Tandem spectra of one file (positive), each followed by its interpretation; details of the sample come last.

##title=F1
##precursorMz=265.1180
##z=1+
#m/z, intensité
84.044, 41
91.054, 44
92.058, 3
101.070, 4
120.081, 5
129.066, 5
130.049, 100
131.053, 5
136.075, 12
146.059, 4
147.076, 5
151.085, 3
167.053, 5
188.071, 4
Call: [M+H]+ of Phenylacetylglutamine (C13H16N2O4); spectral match. NC(=O)CCC(NC(=O)Cc1ccccc1)C(=O)O No standard was run, so an isomer is possible. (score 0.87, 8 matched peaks). Eluted at 28 s.
Peak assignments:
  84.044 C4H6NO+
  91.054 C7H7+ benzyl/tropylium
  101.070 C4H9N2O+
  129.066 C5H9N2O2+
  130.049 C5H8NO3+
  136.075 C8H10NO+
  147.076 C5H11N2O3+

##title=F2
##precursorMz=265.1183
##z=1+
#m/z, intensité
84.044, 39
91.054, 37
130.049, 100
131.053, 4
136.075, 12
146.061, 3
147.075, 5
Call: Putatively Phenylacetylglutamine (C13H16N2O4, [M+H]+): NC(=O)CCC(NC(=O)Cc1ccccc1)C(=O)O A positional isomer or stereoisomer could give the same spectrum. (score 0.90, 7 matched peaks). Eluted at 29 s.
Peak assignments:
  84.044 C4H6NO+
  91.054 C7H7+ benzyl/tropylium
  130.049 C5H8NO3+
  136.075 C8H10NO+
  147.075 C5H11N2O3+

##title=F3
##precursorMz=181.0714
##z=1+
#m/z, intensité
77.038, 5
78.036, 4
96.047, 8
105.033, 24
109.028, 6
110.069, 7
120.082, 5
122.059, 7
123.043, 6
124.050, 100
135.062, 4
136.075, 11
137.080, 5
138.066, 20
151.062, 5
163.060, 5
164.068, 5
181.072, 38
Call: C7H9N4O2+; most likely C7H8N4O2 as [M+H]+. No structure assigned. Eluted at 30 s.
Structure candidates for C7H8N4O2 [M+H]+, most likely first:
  Theophylline, Cn1c(=O)c2[nH]cnc2n(C)c1=O (11%)
  Paraxanthine, Cn1c(O)nc2ncn(C)c2c1=O (7%)
  none of these (82%)
Peak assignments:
  124.050 C5H6N3O+ (loss of C2H3NO)
  136.075 C6H8N4+•
  138.066 C6H8N3O+ (loss of HNCO)
  181.072 C7H9N4O2+ (precursor)

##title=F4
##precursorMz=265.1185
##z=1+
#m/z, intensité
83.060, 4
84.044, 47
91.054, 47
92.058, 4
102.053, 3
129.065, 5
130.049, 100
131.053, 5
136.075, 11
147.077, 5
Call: Putatively Phenylacetylglutamine (C13H16N2O4, [M+H]+): NC(=O)CCC(NC(=O)Cc1ccccc1)C(=O)O No standard was run, so an isomer is possible. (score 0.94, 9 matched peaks). Eluted at 32 s.
Peak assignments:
  83.060 C4H7N2+
  84.044 C4H6NO+
  91.054 C7H7+ benzyl/tropylium
  130.049 C5H8NO3+
  136.075 C8H10NO+
  147.077 C5H11N2O3+

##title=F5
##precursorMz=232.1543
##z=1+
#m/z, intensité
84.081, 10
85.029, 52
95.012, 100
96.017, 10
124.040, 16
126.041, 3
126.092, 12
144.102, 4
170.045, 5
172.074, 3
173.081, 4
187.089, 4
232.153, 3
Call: acylcarnitine; CAR 4:0; C11H21NO4; [M+H]+. Eluted at 33 s.
Peak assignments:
  84.081 C5H10N+
  85.029 C4H5O2+
  95.012 C5H3O2+
  124.040 C6H6NO2+
  232.153 C11H22NO4+ (precursor)

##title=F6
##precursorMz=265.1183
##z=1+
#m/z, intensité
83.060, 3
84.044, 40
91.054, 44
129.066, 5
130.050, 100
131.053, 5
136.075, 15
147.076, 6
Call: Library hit: Phenylacetylglutamine; C13H16N2O4; [M+H]+; NC(=O)CCC(NC(=O)Cc1ccccc1)C(=O)O. Eluted at 34 s.
Peak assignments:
  83.060 C4H7N2+
  84.044 C4H6NO+
  91.054 C7H7+ benzyl/tropylium
  129.066 C5H9N2O2+
  130.050 C5H8NO3+
  136.075 C8H10NO+
  147.076 C5H11N2O3+

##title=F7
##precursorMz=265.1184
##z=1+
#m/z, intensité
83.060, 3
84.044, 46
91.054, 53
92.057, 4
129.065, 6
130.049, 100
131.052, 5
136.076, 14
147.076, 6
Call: Neutral formula C13H16N2O4 ([M+H]+); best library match Phenylacetylglutamine, SMILES NC(=O)CCC(NC(=O)Cc1ccccc1)C(=O)O. Stereochemistry is not determined. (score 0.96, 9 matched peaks). Eluted at 40 s.
Peak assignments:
  83.060 C4H7N2+
  84.044 C4H6NO+
  91.054 C7H7+ benzyl/tropylium
  129.065 C5H9N2O2+
  130.049 C5H8NO3+
  136.076 C8H10NO+
  147.076 C5H11N2O3+

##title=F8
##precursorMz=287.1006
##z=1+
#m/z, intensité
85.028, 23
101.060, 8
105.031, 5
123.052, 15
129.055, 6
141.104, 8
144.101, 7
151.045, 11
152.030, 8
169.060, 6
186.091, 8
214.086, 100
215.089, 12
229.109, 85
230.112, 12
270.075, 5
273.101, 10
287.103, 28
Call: C13H16N2O4, seen as [M+Na]+; assigned to Phenylacetylglutamine, NC(=O)CCC(NC(=O)Cc1ccccc1)C(=O)O. Eluted at 40 s.
Structure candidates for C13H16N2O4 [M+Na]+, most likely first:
  Phenylacetylglutamine, NC(=O)CCC(NC(=O)Cc1ccccc1)C(=O)O (93%)
  none of these (7%)
Peak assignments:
  85.028 C4H5O2+
  101.060 C5H9O2+
  105.031 C5H6NaO+
  123.052 C4H8N2NaO+
  129.055 C6H9O3+
  169.060 C7H9N2O3+
  186.091 C12H12NO+
  214.086 C13H12NO2+ (loss of H4NNaO2)

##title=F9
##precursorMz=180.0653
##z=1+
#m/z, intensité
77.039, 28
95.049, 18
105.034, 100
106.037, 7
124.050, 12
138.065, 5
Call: The ion is C9H10NO3+. Likely class: Benzene and substituted derivatives. Eluted at 43 s.
Peak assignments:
  77.039 C6H5+
  95.049 C6H7O+ (loss of C3H3NO2)
  105.034 C7H5O+ (loss of C2H5NO2)

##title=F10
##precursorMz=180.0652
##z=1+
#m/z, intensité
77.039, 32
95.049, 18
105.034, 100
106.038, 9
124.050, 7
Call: The ion is C9H10NO3+. Eluted at 48 s.
Peak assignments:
  77.039 C6H5+
  95.049 C6H7O+ (loss of C3H3NO2)
  105.034 C7H5O+ (loss of C2H5NO2)

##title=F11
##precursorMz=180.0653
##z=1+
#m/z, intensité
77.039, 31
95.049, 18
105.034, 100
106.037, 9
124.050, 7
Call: The ion is C9H10NO3+. Eluted at 50 s.
Peak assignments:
  77.039 C6H5+
  95.049 C6H7O+ (loss of C3H3NO2)
  105.034 C7H5O+ (loss of C2H5NO2)

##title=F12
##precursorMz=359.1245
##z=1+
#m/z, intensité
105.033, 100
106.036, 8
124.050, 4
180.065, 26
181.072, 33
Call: The ion is C18H19N2O6+. Likely class: Benzene and substituted derivatives. Eluted at 60 s.
Structure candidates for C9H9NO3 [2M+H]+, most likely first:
  Hippuric acid, O=C(O)CNC(=O)c1ccccc1 (30%)
  none of these (70%)
Peak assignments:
  105.033 C7H5O+
  180.065 C9H10NO3+

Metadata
Sample origin: Homo sapiens
MS platform: maXis
Study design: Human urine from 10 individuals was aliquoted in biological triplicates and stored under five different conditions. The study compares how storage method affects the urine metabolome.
Sample: material: urine; treatment: storage in freezer for 1 month
Study: Urine Storage Study 5.16.22
